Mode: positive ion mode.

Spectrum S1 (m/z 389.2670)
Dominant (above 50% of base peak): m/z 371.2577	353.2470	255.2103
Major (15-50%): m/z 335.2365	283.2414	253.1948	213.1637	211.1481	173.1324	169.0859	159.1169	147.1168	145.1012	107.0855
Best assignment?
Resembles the [M+H-H2O]+ spectrum of a known compound (CC(C(O)CC(=O)O)C1CCC2C3C(O)CC4CC(O)CCC4(C)C3CCC12C, m/z 391.2843); the precursor differs by -H2. Ion formula C24H37O4+. The scaffold is a hypothesis. RT 4.8 min.
Annotated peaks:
  m/z 371.2577 C24H35O3+ (loss of H2O)
  m/z 353.2470 C24H33O2+ (loss of 2 H2O)
  m/z 335.2365 C24H31O+ (loss of 3 H2O)
  m/z 283.2414 C21H31+
  m/z 255.2103 C19H27+
  m/z 253.1948 C19H25+
  m/z 213.1637 C16H21+
  m/z 211.1481 C16H19+
  m/z 173.1324 C13H17+
  m/z 169.0859 C9H13O3+
  m/z 159.1169 C12H15+
  m/z 147.1168 C11H15+
  m/z 145.1012 C11H13+
  m/z 107.0855 C8H11+

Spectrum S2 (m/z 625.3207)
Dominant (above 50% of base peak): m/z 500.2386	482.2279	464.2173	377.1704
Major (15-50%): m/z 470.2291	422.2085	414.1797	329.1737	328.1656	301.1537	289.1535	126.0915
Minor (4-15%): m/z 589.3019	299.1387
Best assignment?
Ion C33H45N4O8+, likely [M+H]+ of C33H44N4O8; structure open. Class: Tetrapyrroles and derivatives. Estimated probability 0.93. RT 5.0 min.
Annotated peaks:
  m/z 589.3019 C33H41N4O6+ (loss of 2 H2O)
  m/z 500.2386 C26H34N3O7+
  m/z 482.2279 C26H32N3O6+
  m/z 470.2291 C25H32N3O6+
  m/z 464.2173 C26H30N3O5+
  m/z 414.1797 C22H26N2O6+•
  m/z 377.1704 C19H25N2O6+
  m/z 329.1737 C20H25O4+
  m/z 328.1656 C18H22N3O3+
  m/z 301.1537 C17H21N2O3+
  m/z 299.1387 C17H19N2O3+
  m/z 126.0915 C7H12NO+

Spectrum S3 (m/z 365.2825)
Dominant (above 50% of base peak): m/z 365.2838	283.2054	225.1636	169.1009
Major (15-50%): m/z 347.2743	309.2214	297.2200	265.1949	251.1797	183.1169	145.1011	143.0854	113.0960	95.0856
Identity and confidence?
Composition C26H37O+; not identified further. Estimated probability 0.99. RT 5.1 min.
Annotated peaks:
  m/z 365.2838 C26H37O+ (precursor)
  m/z 347.2743 C26H35+ (loss of H2O)
  m/z 309.2214 C22H29O+ (loss of C4H8)
  m/z 283.2054 C20H27O+ (loss of C6H10)
  m/z 265.1949 C20H25+
  m/z 251.1797 C19H23+
  m/z 225.1636 C17H21+
  m/z 183.1169 C14H15+
  m/z 169.1009 C13H13+
  m/z 145.1011 C11H13+
  m/z 143.0854 C11H11+
  m/z 113.0960 C7H13O+
  m/z 95.0856 C7H11+

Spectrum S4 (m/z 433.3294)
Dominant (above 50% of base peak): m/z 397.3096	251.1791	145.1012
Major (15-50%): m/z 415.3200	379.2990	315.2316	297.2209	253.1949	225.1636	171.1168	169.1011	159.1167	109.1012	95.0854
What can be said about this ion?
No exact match. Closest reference: a known compound, CC(CO)C(O)CCC(C)C1CCC2C3C(O)CC4CC(O)CCC4(C)C3CC(O)C12C ([M+H-H2O]+ 435.3469), shifted by -2.0157 (-H2). Ion formula C27H45O4+. The link is tentative. RT 5.3 min.
Annotated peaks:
  m/z 397.3096 C27H41O2+ (loss of 2 H2O)
  m/z 379.2990 C27H39O+ (loss of 3 H2O)
  m/z 225.1636 C17H21+
  m/z 171.1168 C13H15+
  m/z 169.1011 C13H13+
  m/z 159.1167 C12H15+
  m/z 145.1012 C11H13+
  m/z 109.1012 C8H13+

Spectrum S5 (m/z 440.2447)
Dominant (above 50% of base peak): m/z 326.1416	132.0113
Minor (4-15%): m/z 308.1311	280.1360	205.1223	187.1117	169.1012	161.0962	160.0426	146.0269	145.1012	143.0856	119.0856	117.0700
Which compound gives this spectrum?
Ion formula probably C23H38NO5S+. Estimated probability 0.54. RT 5.1 min.
Annotated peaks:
  m/z 326.1416 C16H24NO4S+
  m/z 308.1311 C16H22NO3S+
  m/z 280.1360 C15H22NO2S+
  m/z 205.1223 C13H17O2+
  m/z 187.1117 C13H15O+
  m/z 169.1012 C13H13+
  m/z 161.0962 C11H13O+
  m/z 160.0426 C6H10NO2S+
  m/z 146.0269 C5H8NO2S+
  m/z 145.1012 C11H13+
  m/z 143.0856 C11H11+
  m/z 132.0113 C4H6NO2S+
  m/z 119.0856 C9H11+
  m/z 117.0700 C9H9+

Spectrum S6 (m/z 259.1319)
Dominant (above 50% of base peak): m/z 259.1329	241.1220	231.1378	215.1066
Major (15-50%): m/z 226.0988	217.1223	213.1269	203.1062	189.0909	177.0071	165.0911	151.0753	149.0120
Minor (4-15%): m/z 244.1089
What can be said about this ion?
Composition C16H19O3+; not identified further. Estimated probability 1.00. RT 4.9 min.
Annotated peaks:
  m/z 259.1329 C16H19O3+ (precursor)
  m/z 244.1089 C15H16O3+•
  m/z 241.1220 C16H17O2+ (loss of H2O)
  m/z 231.1378 C15H19O2+ (loss of CO)
  m/z 226.0988 C15H14O2+•
  m/z 217.1223 C14H17O2+ (loss of C2H2O)
  m/z 215.1066 C14H15O2+ (loss of C2H4O)
  m/z 213.1269 C15H17O+ (loss of CH2O2)
  m/z 203.1062 C13H15O2+ (loss of C3H4O)
  m/z 189.0909 C12H13O2+ (loss of C4H6O)
  m/z 165.0911 C10H13O2+ (loss of C6H6O)
  m/z 151.0753 C9H11O2+

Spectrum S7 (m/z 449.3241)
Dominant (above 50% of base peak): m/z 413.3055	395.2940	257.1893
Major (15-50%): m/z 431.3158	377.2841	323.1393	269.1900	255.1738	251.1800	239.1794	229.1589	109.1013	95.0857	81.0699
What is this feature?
Composition C27H45O5+; not identified further. Estimated probability 0.99. RT 5.0 min.
Annotated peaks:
  m/z 431.3158 C27H43O4+ (loss of H2O)
  m/z 413.3055 C27H41O3+ (loss of 2 H2O)
  m/z 395.2940 C27H39O2+ (loss of 3 H2O)
  m/z 377.2841 C27H37O+ (loss of H8O4)
  m/z 257.1893 C18H25O+
  m/z 239.1794 C18H23+
  m/z 229.1589 C16H21O+
  m/z 109.1013 C8H13+
  m/z 95.0857 C7H11+
  m/z 81.0699 C6H9+

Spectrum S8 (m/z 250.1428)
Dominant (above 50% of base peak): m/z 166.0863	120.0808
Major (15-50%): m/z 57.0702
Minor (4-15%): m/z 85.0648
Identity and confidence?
Composition C14H20NO3+; not identified further. Class: Carboxylic acids and derivatives. Estimated probability 1.00. RT 4.8 min.
Annotated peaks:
  m/z 166.0863 C9H12NO2+ (loss of C5H8O)
  m/z 120.0808 C8H10N+
  m/z 85.0648 C5H9O+
  m/z 57.0702 C4H9+

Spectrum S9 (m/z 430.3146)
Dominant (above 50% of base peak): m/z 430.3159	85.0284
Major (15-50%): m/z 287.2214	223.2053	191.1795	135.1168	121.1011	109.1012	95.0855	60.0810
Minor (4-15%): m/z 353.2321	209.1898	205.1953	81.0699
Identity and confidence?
acylcarnitine; CAR 16:1;O2; C23H43NO6; [M+H]+. RT 5.2 min.
Annotated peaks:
  m/z 430.3159 C23H44NO6+ (precursor)
  m/z 353.2321 C20H33O5+ (loss of C3H11NO)
  m/z 287.2214 C16H31O4+
  m/z 223.2053 C15H27O+
  m/z 209.1898 C14H25O+
  m/z 205.1953 C15H25+
  m/z 191.1795 C14H23+
  m/z 135.1168 C10H15+
  m/z 121.1011 C9H13+
  m/z 109.1012 C8H13+
  m/z 95.0855 C7H11+
  m/z 85.0284 C4H5O2+
  m/z 81.0699 C6H9+
  m/z 60.0810 C3H10N+

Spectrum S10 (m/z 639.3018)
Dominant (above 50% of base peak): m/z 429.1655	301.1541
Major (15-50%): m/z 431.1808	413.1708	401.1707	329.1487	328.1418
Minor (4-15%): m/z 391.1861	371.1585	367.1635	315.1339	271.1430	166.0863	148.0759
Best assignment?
No annotation. RT 4.8 min.

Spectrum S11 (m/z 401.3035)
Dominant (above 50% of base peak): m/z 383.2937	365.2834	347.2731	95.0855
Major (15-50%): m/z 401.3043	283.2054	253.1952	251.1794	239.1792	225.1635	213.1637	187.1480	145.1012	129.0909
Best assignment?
Composition C26H41O3+; not identified further. Class: Steroids and steroid derivatives. Estimated probability 1.00. RT 5.1 min.
Annotated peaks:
  m/z 401.3043 C26H41O3+ (precursor)
  m/z 383.2937 C26H39O2+ (loss of H2O)
  m/z 365.2834 C26H37O+ (loss of 2 H2O)
  m/z 347.2731 C26H35+ (loss of 3 H2O)
  m/z 283.2054 C20H27O+
  m/z 253.1952 C19H25+
  m/z 239.1792 C18H23+
  m/z 225.1635 C17H21+
  m/z 213.1637 C16H21+
  m/z 187.1480 C14H19+
  m/z 145.1012 C11H13+
  m/z 129.0909 C7H13O2+
  m/z 95.0855 C7H11+

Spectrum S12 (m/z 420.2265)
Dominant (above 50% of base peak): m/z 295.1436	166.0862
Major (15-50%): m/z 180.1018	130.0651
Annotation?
Ion formula probably C25H30N3O3+. Estimated probability 0.61. RT 5.3 min.
Annotated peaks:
  m/z 295.1436 C18H19N2O2+
  m/z 180.1018 C10H14NO2+
  m/z 166.0862 C9H12NO2+
  m/z 130.0651 C9H8N+

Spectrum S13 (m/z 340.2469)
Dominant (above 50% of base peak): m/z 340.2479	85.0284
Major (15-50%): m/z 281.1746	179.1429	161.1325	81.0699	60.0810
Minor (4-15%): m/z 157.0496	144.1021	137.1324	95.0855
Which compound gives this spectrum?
acylcarnitine; CAR 12:2; C19H33NO4; [M+H]+. RT 5.0 min.
Annotated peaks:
  m/z 340.2479 C19H34NO4+ (precursor)
  m/z 281.1746 C16H25O4+ (loss of C3H9N)
  m/z 179.1429 C12H19O+
  m/z 161.1325 C12H17+
  m/z 157.0496 C7H9O4+
  m/z 144.1021 C7H14NO2+
  m/z 137.1324 C10H17+
  m/z 95.0855 C7H11+
  m/z 85.0284 C4H5O2+
  m/z 81.0699 C6H9+
  m/z 60.0810 C3H10N+

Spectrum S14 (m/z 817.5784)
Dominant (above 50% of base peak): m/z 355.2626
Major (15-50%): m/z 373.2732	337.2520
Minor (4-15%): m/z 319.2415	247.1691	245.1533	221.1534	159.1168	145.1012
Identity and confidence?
Composition C48H81O10+; not identified further. Class: Steroids and steroid derivatives. Estimated probability 1.00. RT 5.1 min.
Chance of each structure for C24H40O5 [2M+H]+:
  cholic acid, CC(CCC(=O)O)C1CCC2C3C(O)CC4CC(O)CCC4(C)C3CC(O)C12C, p=0.30
  none of these, p=0.70
Annotated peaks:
  m/z 373.2732 C24H37O3+
  m/z 355.2626 C24H35O2+
  m/z 337.2520 C24H33O+
  m/z 319.2415 C24H31+
  m/z 247.1691 C16H23O2+
  m/z 245.1533 C16H21O2+
  m/z 221.1534 C14H21O2+
  m/z 159.1168 C12H15+
  m/z 145.1012 C11H13+

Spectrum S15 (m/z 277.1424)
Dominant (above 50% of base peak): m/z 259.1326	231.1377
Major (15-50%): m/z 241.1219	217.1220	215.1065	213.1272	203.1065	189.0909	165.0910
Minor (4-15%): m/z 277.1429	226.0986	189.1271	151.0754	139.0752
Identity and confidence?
Ion C16H21O4+, likely [M+H]+ of C16H20O4; structure open. Estimated probability 0.85. RT 4.8 min.
Chance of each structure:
  CC1=C(C)C(=O)C(CCC2(C)CCC(=O)O2)=C(C)C1=O as [M+H]+, p=0.21
  CC(=CCC1=C(C)C(=O)C(C)=C(C)C1=O)CCC(=O)O as [M+H]+, p=0.16
  Tocopheronic acid, CC1=C(C)C(=O)C(CCC(C)(O)CCC(=O)O)=C(C)C1=O as [M+H-H2O]+, p=0.07
  none of these, p=0.56
Annotated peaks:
  m/z 277.1429 C16H21O4+ (precursor)
  m/z 259.1326 C16H19O3+ (loss of H2O)
  m/z 241.1219 C16H17O2+ (loss of 2 H2O)
  m/z 231.1377 C15H19O2+ (loss of CH2O2)
  m/z 217.1220 C14H17O2+ (loss of C2H4O2)
  m/z 215.1065 C14H15O2+ (loss of C2H6O2)
  m/z 213.1272 C15H17O+ (loss of CH2O2 + H2O)
  m/z 203.1065 C13H15O2+ (loss of C3H6O2)
  m/z 189.1271 C13H17O+ (loss of C3H4O3)
  m/z 189.0909 C12H13O2+ (loss of C4H8O2)
  m/z 165.0910 C10H13O2+
  m/z 151.0754 C9H11O2+
  m/z 139.0752 C8H11O2+

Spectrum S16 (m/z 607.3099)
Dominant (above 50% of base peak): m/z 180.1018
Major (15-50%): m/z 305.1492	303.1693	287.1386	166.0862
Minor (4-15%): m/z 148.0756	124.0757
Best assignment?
Ion C33H43N4O7+, likely [M+H]+ of C33H42N4O7; structure open. Class: Tetrapyrroles and derivatives. Estimated probability 0.96. RT 4.9 min.
Annotated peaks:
  m/z 305.1492 C16H21N2O4+
  m/z 303.1693 C17H23N2O3+
  m/z 287.1386 C16H19N2O3+
  m/z 180.1018 C10H14NO2+
  m/z 166.0862 C9H12NO2+
  m/z 148.0756 C9H10NO+
  m/z 124.0757 C7H10NO+

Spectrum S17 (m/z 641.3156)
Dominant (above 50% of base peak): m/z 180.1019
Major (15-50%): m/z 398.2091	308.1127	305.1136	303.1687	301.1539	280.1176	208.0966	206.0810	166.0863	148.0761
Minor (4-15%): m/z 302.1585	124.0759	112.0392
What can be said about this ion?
Composition C33H45N4O9+; not identified further. This ion alone may not settle the call. Estimated probability 0.91. RT 4.7 min.
Annotated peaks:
  m/z 308.1127 C15H18NO6+
  m/z 305.1136 C15H17N2O5+
  m/z 302.1585 C12H22N4O5+•
  m/z 301.1539 C17H21N2O3+
  m/z 280.1176 C14H18NO5+
  m/z 208.0966 C11H14NO3+
  m/z 206.0810 C11H12NO3+
  m/z 180.1019 C10H14NO2+
  m/z 166.0863 C9H12NO2+
  m/z 148.0761 C9H10NO+
  m/z 124.0759 C7H10NO+
  m/z 112.0392 C5H6NO2+

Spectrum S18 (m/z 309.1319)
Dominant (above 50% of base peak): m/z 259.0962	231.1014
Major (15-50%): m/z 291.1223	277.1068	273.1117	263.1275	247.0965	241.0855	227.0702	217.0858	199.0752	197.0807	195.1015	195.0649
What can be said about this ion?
Ion C16H21O6+, likely [M+H]+ of C16H20O6; structure open. Class: Prenol lipids. Estimated probability 0.96. RT 5.2 min.
Chance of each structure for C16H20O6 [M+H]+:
  COC1=C(OC)C(=O)C(CCC2(C)CCC(=O)O2)=C(C)C1=O, p=0.30
  COC1=C(OC)C(=O)C(CC=C(C)CCC(=O)O)=C(C)C1=O, p=0.17
  COCC12C(=O)C(OC)=CC(=O)C1CC=C(C)C2CC(=O)O, p=0.09
  C=CCC1=C(C(C)(C)CC(=O)O)C(=O)C(OC)=C(OC)C1=O, p=0.04
  none of these, p=0.40
Annotated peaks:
  m/z 291.1223 C16H19O5+ (loss of H2O)
  m/z 277.1068 C15H17O5+ (loss of CH4O)
  m/z 273.1117 C16H17O4+ (loss of 2 H2O)
  m/z 263.1275 C15H19O4+ (loss of CH2O2)
  m/z 259.0962 C15H15O4+ (loss of CH6O2)
  m/z 247.0965 C14H15O4+ (loss of C2H6O2)
  m/z 241.0855 C15H13O3+ (loss of CH8O3)
  m/z 231.1014 C14H15O3+ (loss of C2H6O3)
  m/z 227.0702 C14H11O3+ (loss of C2H10O3)
  m/z 217.0858 C13H13O3+ (loss of C3H8O3)
  m/z 199.0752 C13H11O2+
  m/z 197.0807 C10H13O4+
  m/z 195.1015 C11H15O3+
  m/z 195.0649 C10H11O4+

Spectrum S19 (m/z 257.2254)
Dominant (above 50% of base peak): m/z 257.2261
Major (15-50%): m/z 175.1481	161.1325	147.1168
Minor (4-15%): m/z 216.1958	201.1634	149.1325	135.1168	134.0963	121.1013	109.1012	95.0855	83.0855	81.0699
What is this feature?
Composition C19H29+; not identified further. Class: Steroids and steroid derivatives. Estimated probability 1.00. RT 4.8 min.
Chance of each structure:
  Androstane-3,17-diol, CC12CCC3C(CCC4CC(O)CCC43C)C1CCC2O as [M+H-2H2O]+, p=0.17
  CC12CCCC1C1CC=C3CC(O)CCC3(C)C1CC2 as [M+H-H2O]+, p=0.09
  CC12CCCC=C1CCC1C2CCC2(C)C(O)CCC12 as [M+H-H2O]+, p=0.09
  none of these, p=0.65
Annotated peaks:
  m/z 257.2261 C19H29+ (precursor)
  m/z 201.1634 C15H21+ (loss of C4H8)
  m/z 175.1481 C13H19+ (loss of C6H10)
  m/z 161.1325 C12H17+ (loss of C7H12)
  m/z 149.1325 C11H17+
  m/z 147.1168 C11H15+
  m/z 135.1168 C10H15+
  m/z 121.1013 C9H13+
  m/z 109.1012 C8H13+
  m/z 95.0855 C7H11+
  m/z 83.0855 C6H11+
  m/z 81.0699 C6H9+

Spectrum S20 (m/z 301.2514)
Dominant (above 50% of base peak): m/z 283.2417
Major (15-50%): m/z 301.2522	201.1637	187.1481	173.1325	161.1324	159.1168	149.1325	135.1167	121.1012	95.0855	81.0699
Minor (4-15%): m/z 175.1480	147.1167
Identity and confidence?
Composition C21H33O+; not identified further. Class: Steroids and steroid derivatives. Estimated probability 1.00. RT 4.8 min.
Annotated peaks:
  m/z 301.2522 C21H33O+ (precursor)
  m/z 283.2417 C21H31+ (loss of H2O)
  m/z 201.1637 C15H21+
  m/z 187.1481 C14H19+
  m/z 175.1480 C13H19+
  m/z 173.1325 C13H17+
  m/z 161.1324 C12H17+
  m/z 159.1168 C12H15+
  m/z 149.1325 C11H17+
  m/z 147.1167 C11H15+
  m/z 135.1167 C10H15+
  m/z 121.1012 C9H13+
  m/z 95.0855 C7H11+
  m/z 81.0699 C6H9+

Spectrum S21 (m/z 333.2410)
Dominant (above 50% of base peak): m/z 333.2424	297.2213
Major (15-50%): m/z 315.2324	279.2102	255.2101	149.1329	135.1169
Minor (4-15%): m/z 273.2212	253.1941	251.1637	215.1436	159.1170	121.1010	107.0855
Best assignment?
C21H32O3, [M+H]+: Alfaxalone or an isomer (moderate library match). CC(=O)C1CCC2C3CCC4CC(O)CCC4(C)C3C(=O)CC12C. Class: Steroids and steroid derivatives. RT 5.0 min.
Annotated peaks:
  m/z 333.2424 C21H33O3+ (precursor)
  m/z 315.2324 C21H31O2+ (loss of H2O)
  m/z 297.2213 C21H29O+ (loss of 2 H2O)
  m/z 279.2102 C21H27+ (loss of 3 H2O)
  m/z 273.2212 C19H29O+ (loss of C2H4O2)
  m/z 255.2101 C19H27+ (loss of C2H6O3)
  m/z 215.1436 C15H19O+
  m/z 159.1170 C12H15+
  m/z 149.1329 C11H17+
  m/z 135.1169 C10H15+
  m/z 121.1010 C9H13+
  m/z 107.0855 C8H11+

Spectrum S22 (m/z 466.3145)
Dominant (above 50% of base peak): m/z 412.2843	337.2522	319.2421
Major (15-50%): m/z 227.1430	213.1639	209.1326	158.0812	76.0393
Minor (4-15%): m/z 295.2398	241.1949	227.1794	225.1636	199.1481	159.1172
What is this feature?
C26H43NO6, seen as [M+H]+. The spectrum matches glycocholic acid, CC(CCC(=O)NCC(=O)O)C1CCC2C3C(O)CC4CC(O)CCC4(C)C3CC(O)C12C (MSI level 2). Belongs to Lipids and lipid-like molecules / Steroids and steroid derivatives. RT 5.0 min.
Annotated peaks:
  m/z 412.2843 C26H38NO3+ (loss of 3 H2O)
  m/z 337.2522 C24H33O+
  m/z 319.2421 C24H31+
  m/z 241.1949 C18H25+
  m/z 227.1794 C17H23+
  m/z 227.1430 C16H19O+
  m/z 225.1636 C17H21+
  m/z 213.1639 C16H21+
  m/z 209.1326 C16H17+
  m/z 199.1481 C15H19+
  m/z 159.1172 C12H15+
  m/z 158.0812 C7H12NO3+
  m/z 76.0393 C2H6NO2+

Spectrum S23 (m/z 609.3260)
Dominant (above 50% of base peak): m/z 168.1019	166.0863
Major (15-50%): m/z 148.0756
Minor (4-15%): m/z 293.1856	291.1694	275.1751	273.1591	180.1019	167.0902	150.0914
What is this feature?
Composition C33H45N4O7+; not identified further. Class: Tetrapyrroles and derivatives. Estimated probability 0.96. RT 4.9 min.
Annotated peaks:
  m/z 293.1856 C16H25N2O3+
  m/z 291.1694 C16H23N2O3+
  m/z 275.1751 C16H23N2O2+
  m/z 273.1591 C16H21N2O2+
  m/z 180.1019 C10H14NO2+
  m/z 168.1019 C9H14NO2+
  m/z 166.0863 C9H12NO2+
  m/z 150.0914 C9H12NO+
  m/z 148.0756 C9H10NO+

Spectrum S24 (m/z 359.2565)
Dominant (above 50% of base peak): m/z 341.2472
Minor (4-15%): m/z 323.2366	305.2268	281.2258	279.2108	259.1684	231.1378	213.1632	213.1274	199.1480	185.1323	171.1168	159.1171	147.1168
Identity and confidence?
[M+H-2H2O]+ of C23H38O5; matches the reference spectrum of CC(CC(=O)O)C1CCC2C3C(O)CC4CC(O)CCC4(C)C3CC(O)C12C. RT 5.2 min.
Annotated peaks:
  m/z 341.2472 C23H33O2+ (loss of H2O)
  m/z 323.2366 C23H31O+ (loss of 2 H2O)
  m/z 305.2268 C23H29+ (loss of 3 H2O)
  m/z 281.2258 C21H29+ (loss of C2H6O3)
  m/z 279.2108 C21H27+ (loss of C2H8O3)
  m/z 259.1684 C17H23O2+
  m/z 231.1378 C15H19O2+
  m/z 213.1632 C16H21+
  m/z 213.1274 C15H17O+
  m/z 199.1480 C15H19+
  m/z 185.1323 C14H17+
  m/z 171.1168 C13H15+
  m/z 159.1171 C12H15+
  m/z 147.1168 C11H15+

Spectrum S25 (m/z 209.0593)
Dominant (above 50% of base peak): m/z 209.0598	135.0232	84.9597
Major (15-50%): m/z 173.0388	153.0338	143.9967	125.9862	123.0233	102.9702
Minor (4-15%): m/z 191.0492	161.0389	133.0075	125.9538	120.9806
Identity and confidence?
Unassigned. RT 5.1 min.

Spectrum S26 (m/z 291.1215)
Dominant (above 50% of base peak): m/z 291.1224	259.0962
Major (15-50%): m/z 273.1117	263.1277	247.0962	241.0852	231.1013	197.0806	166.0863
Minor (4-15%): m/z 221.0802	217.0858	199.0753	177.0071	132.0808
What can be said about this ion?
Composition C16H19O5+; not identified further. Estimated probability 1.00. RT 5.2 min.
Annotated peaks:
  m/z 291.1224 C16H19O5+ (precursor)
  m/z 273.1117 C16H17O4+ (loss of H2O)
  m/z 263.1277 C15H19O4+ (loss of CO)
  m/z 259.0962 C15H15O4+ (loss of CH4O)
  m/z 247.0962 C14H15O4+ (loss of C2H4O)
  m/z 241.0852 C15H13O3+ (loss of CH6O2)
  m/z 231.1013 C14H15O3+ (loss of C2H4O2)
  m/z 221.0802 C12H13O4+ (loss of C4H6O)
  m/z 217.0858 C13H13O3+ (loss of C3H6O2)
  m/z 199.0753 C13H11O2+ (loss of C3H8O3)
  m/z 197.0806 C10H13O4+ (loss of C6H6O)

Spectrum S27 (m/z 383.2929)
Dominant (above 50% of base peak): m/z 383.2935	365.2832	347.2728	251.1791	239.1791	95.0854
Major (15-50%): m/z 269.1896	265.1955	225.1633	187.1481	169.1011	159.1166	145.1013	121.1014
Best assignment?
Composition C26H39O2+; not identified further. Class: Steroids and steroid derivatives. Estimated probability 0.99. RT 5.1 min.
Annotated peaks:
  m/z 383.2935 C26H39O2+ (precursor)
  m/z 365.2832 C26H37O+ (loss of H2O)
  m/z 347.2728 C26H35+ (loss of 2 H2O)
  m/z 269.1896 C19H25O+
  m/z 265.1955 C20H25+
  m/z 251.1791 C19H23+
  m/z 239.1791 C18H23+
  m/z 225.1633 C17H21+
  m/z 187.1481 C14H19+
  m/z 169.1011 C13H13+
  m/z 159.1166 C12H15+
  m/z 145.1013 C11H13+
  m/z 121.1014 C9H13+
  m/z 95.0854 C7H11+

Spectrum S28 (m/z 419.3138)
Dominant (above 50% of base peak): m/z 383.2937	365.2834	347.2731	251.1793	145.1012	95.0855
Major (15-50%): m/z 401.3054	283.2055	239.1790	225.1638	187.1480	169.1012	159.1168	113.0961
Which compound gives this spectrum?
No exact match. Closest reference: a known compound, CC(CCC(O)CCO)C1CCC2C3C(O)CC4CC(O)CCC4(C)C3CC(O)C12C ([M+H-H2O]+ 421.3312), shifted by -2.0157 (-H2). That gives C26H43O4+. Treat the relationship as a lead only. RT 5.1 min.
Annotated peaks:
  m/z 383.2937 C26H39O2+ (loss of 2 H2O)
  m/z 365.2834 C26H37O+ (loss of 3 H2O)
  m/z 347.2731 C26H35+ (loss of H8O4)
  m/z 225.1638 C17H21+
  m/z 187.1480 C14H19+
  m/z 169.1012 C13H13+
  m/z 159.1168 C12H15+
  m/z 145.1012 C11H13+
  m/z 95.0855 C7H11+

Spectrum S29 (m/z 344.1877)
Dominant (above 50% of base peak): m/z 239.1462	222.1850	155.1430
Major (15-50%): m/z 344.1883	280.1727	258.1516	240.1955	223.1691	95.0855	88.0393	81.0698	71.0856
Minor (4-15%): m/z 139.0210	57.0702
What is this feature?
Ion C17H30NO4S+, likely [M+H]+ of C17H29NO4S; structure open. Class: Carboxylic acids and derivatives. Estimated probability 0.78. RT 5.1 min.
Annotated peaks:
  m/z 344.1883 C17H30NO4S+ (precursor)
  m/z 280.1727 C16H26NOS+ (loss of CH2O2 + H2O)
  m/z 258.1516 C13H24NO2S+ (loss of C4H6O2)
  m/z 240.1955 C14H26NO2+
  m/z 239.1462 C14H23OS+
  m/z 223.1691 C14H23O2+
  m/z 222.1850 C14H24NO+
  m/z 155.1430 C10H19O+
  m/z 139.0210 C7H7OS+
  m/z 95.0855 C7H11+
  m/z 88.0393 C3H6NO2+
  m/z 81.0698 C6H9+
  m/z 71.0856 C5H11+
  m/z 57.0702 C4H9+

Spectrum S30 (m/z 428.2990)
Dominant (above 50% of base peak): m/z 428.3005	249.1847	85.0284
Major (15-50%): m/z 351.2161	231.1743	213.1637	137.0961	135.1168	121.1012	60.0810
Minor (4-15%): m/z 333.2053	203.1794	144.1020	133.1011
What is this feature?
acylcarnitine; CAR 16:2;O2; C23H41NO6; [M+H]+. The places of the oxygens and of any double bond are not determined. RT 4.9 min.
Annotated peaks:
  m/z 428.3005 C23H42NO6+ (precursor)
  m/z 351.2161 C20H31O5+ (loss of C3H11NO)
  m/z 333.2053 C20H29O4+ (loss of C3H13NO2)
  m/z 249.1847 C16H25O2+
  m/z 231.1743 C16H23O+
  m/z 213.1637 C16H21+
  m/z 203.1794 C15H23+
  m/z 144.1020 C7H14NO2+
  m/z 137.0961 C9H13O+
  m/z 135.1168 C10H15+
  m/z 133.1011 C10H13+
  m/z 121.1012 C9H13+
  m/z 85.0284 C4H5O2+
  m/z 60.0810 C3H10N+

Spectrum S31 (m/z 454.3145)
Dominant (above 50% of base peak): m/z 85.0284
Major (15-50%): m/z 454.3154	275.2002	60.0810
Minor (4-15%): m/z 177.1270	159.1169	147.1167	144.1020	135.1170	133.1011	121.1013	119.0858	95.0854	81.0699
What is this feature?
Level 3: CAR 18:3;O2 | C25H43NO6 | [M+H]+. RT 5.2 min.
Annotated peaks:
  m/z 454.3154 C25H44NO6+ (precursor)
  m/z 275.2002 C18H27O2+
  m/z 177.1270 C12H17O+
  m/z 159.1169 C12H15+
  m/z 147.1167 C11H15+
  m/z 144.1020 C7H14NO2+
  m/z 135.1170 C10H15+
  m/z 133.1011 C10H13+
  m/z 121.1013 C9H13+
  m/z 119.0858 C9H11+
  m/z 95.0854 C7H11+
  m/z 85.0284 C4H5O2+
  m/z 81.0699 C6H9+
  m/z 60.0810 C3H10N+

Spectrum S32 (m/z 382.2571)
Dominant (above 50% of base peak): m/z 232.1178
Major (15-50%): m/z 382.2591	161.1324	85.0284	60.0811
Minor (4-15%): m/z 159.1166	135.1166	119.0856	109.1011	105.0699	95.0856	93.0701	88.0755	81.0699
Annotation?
Composition C21H36NO5+; not identified further. Class: Fatty Acyls. Estimated probability 0.98. RT 5.1 min.
Annotated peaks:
  m/z 382.2591 C21H36NO5+ (precursor)
  m/z 232.1178 C10H18NO5+
  m/z 161.1324 C12H17+
  m/z 159.1166 C12H15+
  m/z 135.1166 C10H15+
  m/z 119.0856 C9H11+
  m/z 109.1011 C8H13+
  m/z 105.0699 C8H9+
  m/z 95.0856 C7H11+
  m/z 93.0701 C7H9+
  m/z 88.0755 C4H10NO+
  m/z 85.0284 C4H5O2+
  m/z 81.0699 C6H9+
  m/z 60.0811 C3H10N+

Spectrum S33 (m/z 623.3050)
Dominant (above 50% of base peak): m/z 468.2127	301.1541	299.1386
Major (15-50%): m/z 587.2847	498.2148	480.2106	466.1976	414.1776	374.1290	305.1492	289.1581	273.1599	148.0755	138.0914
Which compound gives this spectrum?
Ion C33H43N4O8+, likely [M+H]+ of C33H42N4O8; structure open. Class: Tetrapyrroles and derivatives. Estimated probability 0.91. RT 5.0 min.
Annotated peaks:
  m/z 587.2847 C33H39N4O6+ (loss of 2 H2O)
  m/z 498.2148 C30H30N2O5+•
  m/z 468.2127 C25H30N3O6+
  m/z 466.1976 C25H28N3O6+
  m/z 414.1776 C22H26N2O6+•
  m/z 305.1492 C16H21N2O4+
  m/z 301.1541 C17H21N2O3+
  m/z 299.1386 C17H19N2O3+
  m/z 289.1581 C21H21O+
  m/z 273.1599 C16H21N2O2+
  m/z 148.0755 C9H10NO+
  m/z 138.0914 C8H12NO+

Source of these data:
Organism: Canis lupus
Instrument: Q Exactive
Study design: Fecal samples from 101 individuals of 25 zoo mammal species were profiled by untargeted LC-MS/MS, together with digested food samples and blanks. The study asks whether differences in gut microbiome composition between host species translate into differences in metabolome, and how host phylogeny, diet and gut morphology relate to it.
Material: feces
Method: LC-MS/MS, Q Exactive, DDA
Extract: 50% methanol
Project: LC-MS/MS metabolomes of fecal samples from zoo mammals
Tags: Feces
Repository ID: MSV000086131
